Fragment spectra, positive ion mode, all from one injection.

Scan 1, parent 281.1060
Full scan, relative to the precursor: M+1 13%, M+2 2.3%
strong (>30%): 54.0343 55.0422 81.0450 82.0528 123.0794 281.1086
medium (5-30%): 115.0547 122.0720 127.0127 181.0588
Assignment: Ion formula probably C12H17N4O2S+. Estimated probability 0.73. Elutes at 322 s. Energy setting: 53.
Peak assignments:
281.1086 = C12H17N4O2S+ (precursor)
123.0794 = C6H9N3+•
122.0720 = C6H8N3+ loss of C6H9NO2S
115.0547 = C9H7+ loss of C3H10N4O2S
81.0450 = C4H5N2+
54.0343 = C3H4N+

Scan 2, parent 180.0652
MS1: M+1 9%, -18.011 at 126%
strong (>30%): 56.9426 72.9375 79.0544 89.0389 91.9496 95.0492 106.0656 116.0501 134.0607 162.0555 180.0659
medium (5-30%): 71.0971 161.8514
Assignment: C9H10NO3+; most likely C9H9NO3 as [M+H]+. No structure assigned. Estimated probability 0.85. Elutes at 332 s. Energy setting: 53.
Peak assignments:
180.0659 = C9H10NO3+ (precursor)
162.0555 = C9H8NO2+ loss of H2O
134.0607 = C8H8NO+ loss of CH2O2
116.0501 = C8H6N+ loss of CH2O2 + H2O
106.0656 = C7H8N+ loss of C2H2O3
95.0492 = C6H7O+ loss of C3H3NO2
89.0389 = C7H5+ loss of C2H5NO3
79.0544 = C6H7+ loss of C3H3NO3

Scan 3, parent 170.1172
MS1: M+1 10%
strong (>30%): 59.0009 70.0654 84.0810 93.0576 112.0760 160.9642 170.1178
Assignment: Ion formula C9H16NO2+; adduct and structure open. Estimated probability 0.95. Elutes at 339 s. Energy setting: 53.
Peak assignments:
170.1178 = C9H16NO2+ (precursor)
112.0760 = C6H10NO+ loss of C3H6O
93.0576 = C6H7N+•
84.0810 = C5H10N+ loss of C4H6O2
70.0654 = C4H8N+ loss of C5H8O2

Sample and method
Source: Rattus norvegicus
MS platform: Thermo Q Exactive Orbitrap
Health: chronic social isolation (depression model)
Treatment: fluoxetine
Dose: 15 mg/kg/day
Time: 3 weeks treatment
Material: serum
This injection: group: Chronic social isolation
Title: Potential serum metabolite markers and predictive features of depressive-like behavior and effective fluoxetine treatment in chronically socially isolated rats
